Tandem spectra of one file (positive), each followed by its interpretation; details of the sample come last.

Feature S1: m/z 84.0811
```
1. 55.0546[3%] <C4H7+ (loss of CH3N)>
2. 56.0499[20%] <C3H6N+ (loss of C2H4)>
3. 79.0207[3%]
4. 84.0810[100%] <C5H10N+ (precursor)>
```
Composition C5H10N+; not identified further. Possibly formed in the source. (p = 1.00). Observed at 7.1 min. Collision energy 40.

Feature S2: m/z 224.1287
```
1. 58.0655[8%] <C3H8N+>
2. 60.0811[5%] <C3H10N+>
3. 79.0544[14%] <C6H7+>
4. 91.0545[12%] <C7H7+>
5. 93.0702[47%] <C7H9+>
6. 119.0495[6%] <C8H7O+>
7. 121.0652[21%] <C8H9O+>
8. 165.0551[35%] <C9H9O3+ (loss of C3H9N)>
9. 206.1026[5%]
10. 224.1288[100%] <C12H18NO3+ (precursor)>
```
Composition C12H18NO3+; not identified further. (p = 1.00). Observed at 7.1 min. Collision energy 40.
Structure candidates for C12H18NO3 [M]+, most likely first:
tyrosine betaine, C[N+](C)(C)C(Cc1ccc(O)cc1)C(=O)O, p=0.10
C[N+](C)(C)CC(OC(=O)O)c1ccccc1 (in silico), p=0.05
something else, p=0.85

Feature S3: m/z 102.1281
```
1. 56.0499[4%]
2. 58.0655[5%] <C3H8N+ (loss of C3H8)>
3. 59.0606[5%]
4. 60.0445[3%]
5. 60.0812[15%] <C3H10N+ (loss of C3H6)>
6. 60.0841[3%]
7. 74.0602[4%]
8. 74.0967[10%] <C4H12N+ (loss of C2H4)>
9. 91.0364[3%]
10. 102.1280[100%] <C6H16N+ (precursor)>
```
Composition C6H16N+; not identified further. Class: Organonitrogen compounds. (p = 1.00). Observed at 7.1 min. Collision energy 40.

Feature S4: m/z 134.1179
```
1. 72.0813[15%] <C4H10N+ (loss of C2H6O2)>
2. 91.9041[13%]
3. 98.0967[100%] <C6H12N+ (loss of 2 H2O)>
4. 116.1077[25%] <C6H14NO+ (loss of H2O)>
5. 134.1177[49%] <C6H16NO2+ (precursor)>
```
Likely formula C6H15NO2 ([M+H]+, ion C6H16NO2+). (p = 0.91). Observed at 7.1 min. Collision energy 40.
Structure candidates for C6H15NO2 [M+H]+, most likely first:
Diisopropanolamine, CC(O)CNCC(C)O, p=0.30
something else, p=0.70

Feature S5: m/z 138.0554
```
1. 91.0396[3%]
2. 92.0498[4%] <C6H6N+ (loss of CH2O2)>
3. 93.0575[5%] <C6H7N+•>
4. 94.0656[7%] <C6H8N+ (loss of CO2)>
5. 96.0448[13%] <C5H6NO+ (loss of C2H2O)>
6. 98.0976[2%]
7. 110.0604[4%] <C6H8NO+ (loss of CO)>
8. 111.0921[5%]
9. 120.0448[2%] <C7H6NO+ (loss of H2O)>
10. 138.0555[100%] <C7H8NO2+ (precursor)>
```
Composition C7H8NO2+; not identified further. Class: Pyridines and derivatives. Possibly formed in the source. (p = 1.00). Observed at 7.1 min. Collision energy 40.

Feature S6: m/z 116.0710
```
1. 70.0654[100%] <C4H8N+ (loss of CH2O2)>
2. 71.0858[6%]
3. 72.0810[12%] <C4H10N+ (loss of CO2)>
4. 74.9279[16%]
5. 82.9540[7%]
6. 98.0969[48%]
7. 116.0709[43%] <C5H10NO2+ (precursor)>
```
Likely formula C5H9NO2 ([M+H]+, ion C5H10NO2+). (p = 0.93). Observed at 7.1 min. Collision energy 40.
Structure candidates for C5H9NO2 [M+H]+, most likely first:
Proline, O=C(O)C1CCCN1, p=0.35
2-iminopentanoic acid, CCCC(=N)C(=O)O, p=0.07
2-imino-3-methylbutanoic acid, CC(C)C(=N)C(=O)O, p=0.07
something else, p=0.51

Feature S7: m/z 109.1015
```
1. 64.9543[7%]
2. 65.0388[7%] <C5H5+ (loss of C3H8)>
3. 67.0546[95%] <C5H7+ (loss of C3H6)>
4. 68.0499[9%]
5. 70.8967[8%]
6. 79.0544[10%] <C6H7+ (loss of C2H6)>
7. 80.0503[8%]
8. 81.0701[35%] <C6H9+ (loss of C2H4)>
9. 109.1016[100%] <C8H13+ (precursor)>
```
Composition C8H13+; not identified further. (p = 1.00). Observed at 7.1 min. Collision energy 40.

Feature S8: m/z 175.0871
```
1. 88.0393[21%]
2. 98.9841[19%]
3. 117.0550[17%]
4. 130.0655[90%] <C9H8N+ (loss of CH3NO)>
5. 130.1058[19%]
6. 132.0449[87%] <C8H6NO+ (loss of C2H5N)>
7. 133.0608[10%]
8. 157.0768[61%] <C10H9N2+ (loss of H2O)>
9. 158.0603[100%] <C10H8NO+ (loss of NH3)>
10. 175.0874[47%] <C10H11N2O+ (precursor)>
```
Composition C10H11N2O+; not identified further. Possibly formed in the source. (p = 0.99). Observed at 7.1 min. Collision energy 40.

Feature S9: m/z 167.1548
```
1. 98.0965[1%] <C6H12N+ (loss of C4H7N)>
2. 111.0922[1%] <C6H11N2+ (loss of C4H8)>
3. 122.0967[1%] <C8H12N+ (loss of C2H7N)>
4. 126.1282[2%] <C8H16N+ (loss of C2H3N)>
5. 137.1077[1%] <C8H13N2+ (loss of C2H6)>
6. 138.1155[2%]
7. 139.1234[5%] <C8H15N2+ (loss of C2H4)>
8. 152.1312[1%]
9. 167.1547[100%] <C10H19N2+ (precursor)>
```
Composition C10H19N2+; not identified further. (p = 1.00). Observed at 7.2 min. Collision energy 40.

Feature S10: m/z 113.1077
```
1. 58.0653[9%] <C3H8N+ (loss of C3H5N)>
2. 70.0654[84%] <C4H8N+ (loss of C2H5N)>
3. 74.9728[7%]
4. 75.1082[6%]
5. 79.0544[16%]
6. 82.9495[6%]
7. 95.0238[11%]
8. 96.0810[100%] <C6H10N+ (loss of NH3)>
9. 110.9178[6%]
10. 113.1077[81%] <C6H13N2+ (precursor)>
```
Likely formula C6H12N2 ([M+H]+, ion C6H13N2+). (p = 0.94). Observed at 7.2 min. Collision energy 40.

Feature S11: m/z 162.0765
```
1. 58.0655[19%] <C3H8N+>
2. 60.0810[1%] <C3H10N+>
3. 98.0967[6%]
4. 102.0552[2%] <C4H8NO2+ (loss of C2H4O2)>
5. 103.0390[2%] <C4H7O3+ (loss of C2H5NO)>
6. 105.0338[4%]
7. 126.0558[1%] <C6H8NO2+ (loss of 2 H2O)>
8. 144.0659[1%] <C6H10NO3+ (loss of H2O)>
9. 144.1020[1%]
10. 162.0766[100%] <C6H12NO4+ (precursor)>
```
Composition C6H12NO4+; not identified further. (p = 1.00). Observed at 7.2 min. Collision energy 40.

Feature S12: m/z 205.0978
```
1. 118.0654[25%] <C8H8N+ (loss of C3H5NO2)>
2. 132.0816[9%] <C9H10N+ (loss of C2H3NO2)>
3. 144.0811[15%] <C10H10N+ (loss of CH3NO2)>
4. 146.0604[82%] <C9H8NO+ (loss of C2H5NO)>
5. 159.0920[9%] <C10H11N2+ (loss of CH2O2)>
6. 170.0605[6%] <C11H8NO+ (loss of H2O + NH3)>
7. 188.0711[100%] <C11H10NO2+ (loss of NH3)>
```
Tryptophan, C11H12N2O2, [M+H]+, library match (level 2). SMILES NC(Cc1c[nH]c2ccccc12)C(=O)O Could also be O=C(O)CNCc1c[nH]c2ccccc12. Observed at 7.2 min. Collision energy 40.

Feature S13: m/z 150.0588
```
1. 56.0499[87%] <C3H6N+ (loss of C2H6O2S)>
2. 61.0110[44%] <C2H5S+ (loss of C3H7NO2)>
3. 74.0237[8%] <C2H4NO2+ (loss of C3H8S)>
4. 74.0601[6%] <C3H8NO+ (loss of C2H4OS)>
5. 87.0265[11%] <C4H7S+ (loss of CH5NO2)>
6. 102.0552[24%] <C4H8NO2+ (loss of CH4S)>
7. 104.0531[100%] <C4H10NS+ (loss of CH2O2)>
8. 122.0321[13%]
9. 133.0321[70%] <C5H9O2S+ (loss of NH3)>
10. 150.0575[15%] <C5H12NO2S+ (precursor)>
```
Putatively Methionine (C5H11NO2S, [M+H]+): CSCCC(N)C(=O)O. Belongs to Carboxylic acids and derivatives. Observed at 7.2 min. Collision energy 40.

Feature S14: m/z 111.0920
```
1. 69.0699[1%] <C5H9+ (loss of CH2N2)>
2. 70.0402[2%]
3. 70.0654[20%] <C4H8N+ (loss of C2H3N)>
4. 82.0527[1%]
5. 83.0607[1%] <C4H7N2+ (loss of C2H4)>
6. 88.0044[1%]
7. 111.0920[100%] <C6H11N2+ (precursor)>
```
Composition C6H11N2+; not identified further. (p = 0.99). Observed at 7.2 min. Collision energy 40.

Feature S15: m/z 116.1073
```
1. 70.0654[100%] <C4H8N+ (loss of C2H6O)>
2. 74.9277[5%]
3. 98.0969[11%] <C6H12N+ (loss of H2O)>
4. 116.1073[10%] <C6H14NO+ (precursor)>
```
Composition C6H14NO+; not identified further. (p = 1.00). Observed at 7.2 min. Collision energy 40.

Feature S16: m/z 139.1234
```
1. 70.0654[4%] <C4H8N+ (loss of C4H7N)>
2. 98.0970[8%] <C6H12N+ (loss of C2H3N)>
3. 111.0920[11%] <C6H11N2+ (loss of C2H4)>
4. 121.0399[1%]
5. 127.8797[1%]
6. 139.1234[100%] <C8H15N2+ (precursor)>
```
Composition C8H15N2+; not identified further. (p = 1.00). Observed at 7.2 min. Collision energy 40.

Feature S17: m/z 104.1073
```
1. 58.0655[100%] <C3H8N+ (loss of C2H6O)>
2. 66.0601[7%]
3. 86.0603[9%]
4. 102.0901[6%]
5. 104.1072[20%] <C5H14NO+ (precursor)>
```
Composition C5H14NO+; not identified further. (p = 0.98). Observed at 7.2 min. Collision energy 40.

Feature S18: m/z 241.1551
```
1. 71.0494[4%] <C4H7O+>
2. 72.0810[4%] <C4H10N+>
3. 77.0916[4%]
4. 124.1007[4%]
5. 125.1078[52%] <C7H13N2+>
6. 126.0917[10%] <C7H12NO+>
7. 171.1132[80%] <C8H15N2O2+ (loss of C4H6O)>
8. 195.1406[4%]
9. 229.8356[4%]
10. 241.1557[100%] <C12H21N2O3+ (precursor)>
```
Composition C12H21N2O3+; not identified further. Class: Carboxylic acids and derivatives. (p = 0.91). Observed at 7.2 min. Collision energy 40.

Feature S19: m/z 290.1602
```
1. 60.0811[11%] <C3H10N+>
2. 83.0493[9%] <C5H7O+>
3. 85.0287[89%] <C4H5O2+>
4. 101.0601[17%] <C5H9O2+>
5. 111.0444[38%] <C6H7O2+>
6. 129.0549[15%] <C6H9O3+>
7. 213.0761[13%] <C10H13O5+ (loss of C3H11NO)>
8. 231.0862[10%] <C10H15O6+ (loss of C3H9N)>
9. 249.0620[5%]
10. 290.1604[100%] <C13H24NO6+ (precursor)>
```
CAR 6:1;O2, C13H23NO6, [M+H]+ (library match). Belongs to acylcarnitine. Observed at 7.2 min. Collision energy 40.

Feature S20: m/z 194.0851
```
1. 71.0732[4%]
2. 72.0810[31%] <C4H10N+>
3. 73.0843[26%]
4. 89.0600[100%] <C4H9O2+>
5. 107.0707[5%] <C4H11O3+ (loss of C3H5NS)>
6. 123.0116[10%] <C3H7O3S+ (loss of C4H9N)>
7. 124.0154[8%]
8. 133.0865[25%] <C6H13O3+ (loss of CH3NS)>
9. 135.0445[5%]
10. 136.0479[9%]
```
Composition C7H16NO3S+; not identified further. (p = 0.90). Observed at 7.2 min. Collision energy 40.

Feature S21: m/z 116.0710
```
1. 55.0546[7%] <C4H7+ (loss of CH3NO2)>
2. 70.0654[6%] <C4H8N+ (loss of CH2O2)>
3. 71.0687[29%]
4. 72.0810[100%] <C4H10N+ (loss of CO2)>
```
Composition C5H10NO2+; not identified further. (p = 1.00). Observed at 7.2 min. Collision energy 40.

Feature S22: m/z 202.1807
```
1. 57.0703[2%]
2. 62.0604[15%] <C2H8NO+>
3. 77.0913[3%]
4. 81.0699[3%] <C6H9+>
5. 85.0649[4%] <C5H9O+>
6. 88.0759[9%] <C4H10NO+>
7. 102.0917[37%] <C5H12NO+>
8. 114.0663[3%]
9. 123.1168[4%] <C9H15+ (loss of C2H9NO2)>
10. 202.1807[100%] <C11H24NO2+ (precursor)>
```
C11H23NO2, [M+H]+: 4-Hydroxy-1-(2-hydroxyethyl)-2,2,6,6-tetramethylpiperidine or an isomer (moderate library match). CC1(C)CC(O)CC(C)(C)N1CCO. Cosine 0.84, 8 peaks. Observed at 7.3 min. Collision energy 40.

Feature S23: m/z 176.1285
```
1. 60.0810[12%] <C3H10N+>
2. 85.0287[6%] <C4H5O2+ (loss of C4H13NO)>
3. 89.0235[8%] <C3H5O3+ (loss of C5H13N)>
4. 117.0549[39%] <C5H9O3+ (loss of C3H9N)>
5. 129.1049[15%]
6. 130.1229[22%] <C7H16NO+ (loss of CH2O2)>
7. 149.0235[31%]
8. 152.9389[7%]
9. 158.9609[6%]
10. 176.1286[100%] <C8H18NO3+ (precursor)>
```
Composition C8H18NO3+; not identified further. (p = 0.99). Observed at 7.3 min. Collision energy 40.

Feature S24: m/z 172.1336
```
1. 67.0545[73%] <C5H7+>
2. 81.0702[13%] <C6H9+ (loss of C3H9NO2)>
3. 83.0859[12%] <C6H11+ (loss of C3H7NO2)>
4. 95.0859[10%] <C7H11+ (loss of C2H7NO2)>
5. 109.0848[13%]
6. 109.1015[100%] <C8H13+ (loss of CH5NO2)>
7. 125.1072[13%]
8. 126.1115[79%]
9. 155.0905[12%]
10. 155.1072[20%] <C9H15O2+ (loss of NH3)>
```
Composition C9H18NO2+; not identified further. (p = 1.00). Observed at 7.3 min. Collision energy 40.

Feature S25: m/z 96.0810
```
1. 68.0496[15%] <C4H6N+ (loss of C2H4)>
2. 81.0574[20%]
3. 96.0811[100%] <C6H10N+ (precursor)>
```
Composition C6H10N+; not identified further. (p = 1.00). Observed at 7.3 min. Collision energy 40.
Structure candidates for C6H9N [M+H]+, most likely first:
2,5-Dimethyl-1H-pyrrole, Cc1ccc(C)[nH]1, p=0.14
something else, p=0.86

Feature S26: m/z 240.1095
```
1. 165.0650[75%] <C6H7N5O+•>
2. 166.0730[22%] <C6H8N5O+ (loss of C3H6O2)>
3. 168.0884[49%] <C6H10N5O+ (loss of C3H4O2)>
4. 179.0808[29%] <C7H9N5O+•>
5. 180.0890[19%] <C7H10N5O+ (loss of C2H4O2)>
6. 194.1374[32%]
7. 196.0835[82%] <C7H10N5O2+ (loss of C2H4O)>
8. 222.0990[24%] <C9H12N5O2+ (loss of H2O)>
9. 222.1322[12%]
10. 240.1098[100%] <C9H14N5O3+ (precursor)>
```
Formula C9H13N5O3, ion [M+H]+. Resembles Dihydrobiopterin (CC(O)C(O)C1=Nc2c(O)nc(=N)[nH]c2NC1) but not peak for peak; possibly an isomer. (Pteridines and derivatives). Observed at 7.3 min. Collision energy 40.

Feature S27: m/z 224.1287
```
1. 58.0655[8%] <C3H8N+>
2. 60.0811[4%] <C3H10N+>
3. 79.0545[15%] <C6H7+>
4. 91.0545[12%] <C7H7+>
5. 93.0702[51%] <C7H9+>
6. 95.0496[4%] <C6H7O+>
7. 119.0495[5%] <C8H7O+>
8. 121.0652[18%] <C8H9O+>
9. 165.0552[36%] <C9H9O3+ (loss of C3H9N)>
10. 224.1288[100%] <C12H18NO3+ (precursor)>
```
Composition C12H18NO3+; not identified further. (p = 1.00). Observed at 7.3 min. Collision energy 40.
Structure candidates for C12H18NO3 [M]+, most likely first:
tyrosine betaine, C[N+](C)(C)C(Cc1ccc(O)cc1)C(=O)O, p=0.10
C[N+](C)(C)CC(OC(=O)O)c1ccccc1 (in silico), p=0.05
something else, p=0.85

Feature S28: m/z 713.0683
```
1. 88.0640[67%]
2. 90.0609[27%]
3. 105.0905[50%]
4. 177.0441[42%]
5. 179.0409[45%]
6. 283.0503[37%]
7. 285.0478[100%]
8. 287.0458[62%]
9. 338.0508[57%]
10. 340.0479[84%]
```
Unknown. Observed at 7.3 min. Collision energy 40.

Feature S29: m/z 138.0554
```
1. 92.0505[3%] <C6H6N+ (loss of CH2O2)>
2. 93.0582[3%] <C6H7N+•>
3. 94.0653[5%] <C6H8N+ (loss of CO2)>
4. 96.0446[8%] <C5H6NO+ (loss of C2H2O)>
5. 98.0970[3%]
6. 110.0606[6%] <C6H8NO+ (loss of CO)>
7. 138.0554[100%] <C7H8NO2+ (precursor)>
```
Composition C7H8NO2+; not identified further. Class: Pyridines and derivatives. (p = 1.00). Observed at 7.3 min. Collision energy 40.

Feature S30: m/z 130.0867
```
1. 84.0811[100%] <C5H10N+ (loss of CH2O2)>
2. 130.0867[33%] <C6H12NO2+ (precursor)>
```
Likely formula C6H11NO2 ([M+H]+, ion C6H12NO2+). Class: Carboxylic acids and derivatives. (p = 0.84). Observed at 7.3 min. Collision energy 40.
Structure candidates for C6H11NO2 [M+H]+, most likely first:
cycloleucine, NC1(C(=O)O)CCCC1, p=0.36
something else, p=0.64

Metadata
Mass spectrometer: Thermo Q Exactive HF-X Orbitrap
Study design: Mice were infected intraperitoneally with Escherichia coli and serum was collected 48 hours later to study changes in microbial metabolites. Infected mice are compared with uninfected controls by non-targeted metabolomics.
Sample metadata: run type: pooled QC; method: positive ion data-dependent MS/MS; material: Blood (serum); chromatography: HILIC; SeQuant ZIC- pHILIC (150 x 2.1mm,5um)
Dataset: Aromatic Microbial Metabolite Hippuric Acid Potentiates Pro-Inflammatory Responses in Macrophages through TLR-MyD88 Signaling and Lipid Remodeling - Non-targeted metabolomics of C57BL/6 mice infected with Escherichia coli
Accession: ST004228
